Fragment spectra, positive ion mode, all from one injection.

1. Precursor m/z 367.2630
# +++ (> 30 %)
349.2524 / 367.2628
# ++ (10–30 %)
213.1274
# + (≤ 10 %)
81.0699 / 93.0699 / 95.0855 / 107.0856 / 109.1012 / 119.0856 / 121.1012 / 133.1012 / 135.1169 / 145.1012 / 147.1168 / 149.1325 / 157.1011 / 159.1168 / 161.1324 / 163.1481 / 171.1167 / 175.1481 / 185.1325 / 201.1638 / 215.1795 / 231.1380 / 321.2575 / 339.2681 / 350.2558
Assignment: Peaks explained: 349.2524 C25H33O+, 231.1380 C15H19O2+, 213.1274 C15H17O+, 135.1169 C10H15+, 107.0856 C8H11+, 95.0855 C7H11+. Composition C25H35O2+; not identified further. Likely class: Prenol lipids. Estimated probability 1.00. RT 6.2 min.

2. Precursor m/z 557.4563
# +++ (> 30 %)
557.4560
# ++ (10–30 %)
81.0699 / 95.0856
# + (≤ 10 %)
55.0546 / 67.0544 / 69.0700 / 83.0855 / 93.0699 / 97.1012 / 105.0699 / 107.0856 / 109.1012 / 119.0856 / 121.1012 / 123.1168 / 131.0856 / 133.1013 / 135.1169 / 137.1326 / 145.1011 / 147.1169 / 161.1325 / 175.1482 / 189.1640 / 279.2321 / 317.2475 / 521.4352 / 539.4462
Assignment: Composition C36H61O4+; not identified further. Likely class: Fatty Acyls. Estimated probability 1.00. RT 6.4 min.

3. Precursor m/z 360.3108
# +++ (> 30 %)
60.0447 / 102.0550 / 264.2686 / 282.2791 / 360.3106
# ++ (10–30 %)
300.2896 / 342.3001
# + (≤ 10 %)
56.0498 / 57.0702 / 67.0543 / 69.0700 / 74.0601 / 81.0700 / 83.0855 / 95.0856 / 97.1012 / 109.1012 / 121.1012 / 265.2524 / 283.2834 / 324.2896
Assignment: Main product ions: 282.2791 C18H36NO+, 102.0550 C4H8NO2+, 60.0447 C2H6NO+. Lipid Cer 20:0;O3 (C20H41NO4, [M+H]+), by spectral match. Only the total of carbons and double bonds is known. Compound class: ceramide. RT 6.2 min.

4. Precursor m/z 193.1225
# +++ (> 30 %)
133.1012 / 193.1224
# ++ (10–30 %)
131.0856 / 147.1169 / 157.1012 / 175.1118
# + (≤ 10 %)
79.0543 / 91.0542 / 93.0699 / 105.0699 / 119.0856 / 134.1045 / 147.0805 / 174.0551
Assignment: Peaks explained: 175.1118 C12H15O+, 133.1012 C10H13+. Composition C12H17O2+; not identified further. Estimated probability 1.00. RT 6.1 min.

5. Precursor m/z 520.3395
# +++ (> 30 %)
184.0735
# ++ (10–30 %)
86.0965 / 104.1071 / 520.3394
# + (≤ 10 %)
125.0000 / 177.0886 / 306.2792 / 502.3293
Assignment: LPC 18:2, C26H50NO7P, [M+H]+; lysophosphatidylcholine by its class-specific fragments. Double-bond position and branching are not determined. RT 6.3 min.

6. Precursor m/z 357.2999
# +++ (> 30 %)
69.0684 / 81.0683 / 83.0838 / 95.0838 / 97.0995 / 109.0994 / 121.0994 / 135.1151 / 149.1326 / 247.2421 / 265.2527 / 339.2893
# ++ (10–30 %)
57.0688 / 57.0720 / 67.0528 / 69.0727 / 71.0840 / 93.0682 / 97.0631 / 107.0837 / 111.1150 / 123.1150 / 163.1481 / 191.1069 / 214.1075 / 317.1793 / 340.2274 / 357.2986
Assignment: Peaks explained: 339.2893 C21H39O3+, 265.2527 C18H33O+, 247.2421 C18H31+, 149.1326 C11H17+. MG 18:1, C21H40O4, [M+H]+ (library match). The chain is known only by its carbons and double bonds. (monoacylglycerol). RT 6.4 min.

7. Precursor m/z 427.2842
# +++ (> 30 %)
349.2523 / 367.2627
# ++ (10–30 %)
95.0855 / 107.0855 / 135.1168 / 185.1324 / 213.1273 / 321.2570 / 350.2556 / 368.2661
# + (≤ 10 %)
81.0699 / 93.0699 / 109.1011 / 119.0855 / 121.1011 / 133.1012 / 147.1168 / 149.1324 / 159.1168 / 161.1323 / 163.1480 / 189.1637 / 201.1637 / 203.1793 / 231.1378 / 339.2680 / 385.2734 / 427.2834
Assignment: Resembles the [M+H]+ spectrum of 1-Naphthalenepentanoic acid, decahydro-5-(methoxycarbonyl)-beta,5,8a-trimethyl-2-methylene- (C=C1CCC2C(C)(C(=O)OC)CCCC2(C)C1CCC(C)CC(=O)O, m/z 351.2530); the precursor differs by +C6H4. Formula C27H38O4, [M+H]+. The scaffold is a hypothesis. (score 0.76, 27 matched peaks). RT 6.2 min.

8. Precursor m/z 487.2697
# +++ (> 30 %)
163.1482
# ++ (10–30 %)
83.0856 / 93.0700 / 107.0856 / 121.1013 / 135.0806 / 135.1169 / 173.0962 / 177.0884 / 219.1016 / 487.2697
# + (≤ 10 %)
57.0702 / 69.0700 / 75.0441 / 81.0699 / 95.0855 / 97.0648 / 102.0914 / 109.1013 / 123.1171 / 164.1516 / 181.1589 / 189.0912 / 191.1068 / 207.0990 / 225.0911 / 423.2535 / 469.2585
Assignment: Best ion formula, uncertain: C28H39O7+. Estimated probability 0.78. RT 6.2 min.

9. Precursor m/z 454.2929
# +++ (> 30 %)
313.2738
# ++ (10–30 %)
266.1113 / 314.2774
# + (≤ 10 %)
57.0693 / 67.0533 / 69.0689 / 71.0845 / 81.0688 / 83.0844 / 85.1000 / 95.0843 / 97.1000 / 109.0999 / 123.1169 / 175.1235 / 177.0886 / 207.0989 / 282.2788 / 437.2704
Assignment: LPE 16:0, C21H44NO7P, [M+H]+; lysophosphatidylethanolamine by its class-specific fragments. The spectrum gives chain length, not branching or attachment site. RT 6.3 min.

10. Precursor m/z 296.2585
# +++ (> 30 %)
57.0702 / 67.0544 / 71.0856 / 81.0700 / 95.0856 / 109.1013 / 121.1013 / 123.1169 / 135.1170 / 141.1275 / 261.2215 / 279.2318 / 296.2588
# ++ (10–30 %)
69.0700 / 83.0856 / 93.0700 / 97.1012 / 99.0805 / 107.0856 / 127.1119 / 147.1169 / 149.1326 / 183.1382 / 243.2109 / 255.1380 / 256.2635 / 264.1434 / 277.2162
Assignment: Main product ions: 279.2318 C18H31O2+, 95.0856 C7H11+, 81.0700 C6H9+. Composition C18H34NO2+; not identified further. Estimated probability 1.00. RT 6.4 min.

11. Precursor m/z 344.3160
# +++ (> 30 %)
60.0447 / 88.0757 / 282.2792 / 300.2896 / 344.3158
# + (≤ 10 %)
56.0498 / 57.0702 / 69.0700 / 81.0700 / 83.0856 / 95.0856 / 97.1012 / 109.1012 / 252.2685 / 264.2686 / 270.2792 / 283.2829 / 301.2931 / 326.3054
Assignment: Ion C20H42NO3+, likely [M+H]+ of C20H41NO3; structure open. Estimated probability 0.70. RT 6.4 min.
Possible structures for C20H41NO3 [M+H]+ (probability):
- 39% 4-(hydroxymethyl)-2-methyl-6-tetradecyl-1,3-oxazinan-5-ol, CCCCCCCCCCCCCCC1OC(C)NC(CO)C1O
- 61% something else

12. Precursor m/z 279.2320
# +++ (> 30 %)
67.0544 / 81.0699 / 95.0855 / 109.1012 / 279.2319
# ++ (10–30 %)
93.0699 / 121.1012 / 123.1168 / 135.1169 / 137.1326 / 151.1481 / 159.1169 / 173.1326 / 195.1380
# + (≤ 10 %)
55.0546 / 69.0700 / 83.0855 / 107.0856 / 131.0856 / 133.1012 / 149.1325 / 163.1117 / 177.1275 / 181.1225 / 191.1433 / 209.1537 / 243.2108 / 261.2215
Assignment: Composition C18H31O2+; not identified further. Likely class: Fatty Acyls. Estimated probability 1.00. RT 6.4 min.

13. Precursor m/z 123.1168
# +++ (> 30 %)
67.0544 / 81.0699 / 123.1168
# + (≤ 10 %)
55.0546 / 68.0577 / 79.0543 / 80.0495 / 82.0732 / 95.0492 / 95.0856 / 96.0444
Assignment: Fragment formulas: 81.0699 C6H9+, 67.0544 C5H7+. Composition C9H15+; not identified further. Estimated probability 1.00. RT 6.1 min.

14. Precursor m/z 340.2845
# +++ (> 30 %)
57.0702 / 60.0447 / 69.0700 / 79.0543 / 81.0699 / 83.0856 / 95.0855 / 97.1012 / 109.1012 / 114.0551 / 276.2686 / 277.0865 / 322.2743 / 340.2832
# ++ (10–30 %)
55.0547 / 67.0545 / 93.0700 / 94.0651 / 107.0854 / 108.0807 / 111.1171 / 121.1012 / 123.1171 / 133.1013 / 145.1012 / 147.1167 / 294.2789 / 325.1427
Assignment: Ion C20H38NO3+, likely [M+H]+ of C20H37NO3; structure open. Estimated probability 0.96. RT 6.3 min.

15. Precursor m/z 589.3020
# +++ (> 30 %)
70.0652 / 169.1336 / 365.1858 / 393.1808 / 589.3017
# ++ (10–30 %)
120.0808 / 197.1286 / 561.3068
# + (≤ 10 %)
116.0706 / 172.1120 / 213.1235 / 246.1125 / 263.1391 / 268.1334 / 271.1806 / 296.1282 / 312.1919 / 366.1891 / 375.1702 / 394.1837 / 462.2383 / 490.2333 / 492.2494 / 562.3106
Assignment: Fragment formulas: 393.1808 C23H25N2O4+, 365.1858 C22H25N2O3+, 169.1336 C9H17N2O+, 70.0652 C4H8N+. Ion C33H41N4O6+, likely [M+H]+ of C33H40N4O6; structure open. Likely class: Peptidomimetics. Estimated probability 1.00. RT 6.2 min.
Possible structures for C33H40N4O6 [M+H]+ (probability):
- 21% CC(C)C1NC(=O)C2CCCN2C(=O)C(Cc2ccccc2)NC(=O)C(Cc2ccccc2)OC(=O)C2CCCN2C1=O (in silico)
- 79% something else

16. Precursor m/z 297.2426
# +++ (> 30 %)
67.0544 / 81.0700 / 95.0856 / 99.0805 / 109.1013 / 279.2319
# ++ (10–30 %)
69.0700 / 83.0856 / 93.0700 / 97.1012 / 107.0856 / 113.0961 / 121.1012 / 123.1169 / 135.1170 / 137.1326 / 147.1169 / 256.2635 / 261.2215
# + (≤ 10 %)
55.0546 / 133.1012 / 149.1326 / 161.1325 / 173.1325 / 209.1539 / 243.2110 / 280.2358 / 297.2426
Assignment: Composition C18H33O3+; not identified further. Estimated probability 1.00. RT 6.3 min.

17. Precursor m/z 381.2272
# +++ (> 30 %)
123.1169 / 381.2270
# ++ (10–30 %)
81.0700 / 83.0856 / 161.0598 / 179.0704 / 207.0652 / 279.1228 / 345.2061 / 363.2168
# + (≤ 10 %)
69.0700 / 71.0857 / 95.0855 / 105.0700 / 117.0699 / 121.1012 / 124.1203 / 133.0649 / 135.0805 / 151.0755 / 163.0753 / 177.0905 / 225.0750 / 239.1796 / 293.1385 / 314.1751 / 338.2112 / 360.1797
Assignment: Best ion formula, uncertain: C21H33O6+. Estimated probability 0.59. RT 6.5 min.

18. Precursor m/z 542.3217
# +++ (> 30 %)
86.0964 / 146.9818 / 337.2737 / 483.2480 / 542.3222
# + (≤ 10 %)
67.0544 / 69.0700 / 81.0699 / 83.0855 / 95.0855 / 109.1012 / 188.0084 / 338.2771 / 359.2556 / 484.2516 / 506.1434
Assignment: Ion C26H50NNaO7P+, likely [M+Na]+ of C26H50NO7P; structure open. Likely class: Glycerophospholipids. Estimated probability 0.97. RT 6.1 min.

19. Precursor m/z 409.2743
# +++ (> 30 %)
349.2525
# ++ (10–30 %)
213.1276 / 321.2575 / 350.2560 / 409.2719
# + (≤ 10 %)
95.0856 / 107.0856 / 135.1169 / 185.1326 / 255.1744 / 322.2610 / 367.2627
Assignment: Composition C27H37O3+; not identified further. Estimated probability 0.96. RT 6.3 min.

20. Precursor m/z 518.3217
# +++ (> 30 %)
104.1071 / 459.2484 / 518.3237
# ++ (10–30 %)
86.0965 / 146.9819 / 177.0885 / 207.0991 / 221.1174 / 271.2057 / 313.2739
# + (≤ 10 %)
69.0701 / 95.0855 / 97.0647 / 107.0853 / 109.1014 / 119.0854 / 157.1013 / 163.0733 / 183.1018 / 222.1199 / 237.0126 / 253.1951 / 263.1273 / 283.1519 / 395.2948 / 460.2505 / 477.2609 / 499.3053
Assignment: Tentative: LPC 16:0 (C24H50NO7P, [M+Na]+). (lysophosphatidylcholine). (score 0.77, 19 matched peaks). RT 6.5 min.

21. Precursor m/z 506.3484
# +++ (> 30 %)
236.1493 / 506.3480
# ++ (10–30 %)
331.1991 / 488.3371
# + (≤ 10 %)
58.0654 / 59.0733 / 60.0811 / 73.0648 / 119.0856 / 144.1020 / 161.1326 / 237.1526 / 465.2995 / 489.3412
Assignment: lyso-DGTS or lyso-DGTA betaine lipid; LDGTS 19:5; C29H47NO6; [M+H]+. The chain is known only by its carbons and double bonds. RT 6.3 min.

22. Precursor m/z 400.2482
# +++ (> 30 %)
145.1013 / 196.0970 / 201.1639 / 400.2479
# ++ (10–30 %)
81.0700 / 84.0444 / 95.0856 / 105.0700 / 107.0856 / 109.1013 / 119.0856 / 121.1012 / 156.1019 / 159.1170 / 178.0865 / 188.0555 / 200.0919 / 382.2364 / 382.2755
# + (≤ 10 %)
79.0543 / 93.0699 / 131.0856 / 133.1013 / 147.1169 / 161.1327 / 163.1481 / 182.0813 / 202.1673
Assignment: C24H33NO4, [M+H]+: Altersetin or an isomer (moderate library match). CC=CC=CC1C=CC2CC(C)CCC2C1(C)C(O)=C1C(=O)C(C(C)O)N=C1O Could also be CC=CC=CC1C=CC2CC(C)CCC2C1(C)C(=O)c1c(O)[nH]c(C(C)O)c1O. Compound class: Organoheterocyclic compounds > Pyrrolines. RT 6.2 min.

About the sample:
Source: Alternaria
Mass spectrometer: Q Exactive
Sample: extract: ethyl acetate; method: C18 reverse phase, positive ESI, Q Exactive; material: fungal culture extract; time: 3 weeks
Data set: Chemical and Genetic Fungal Diversity
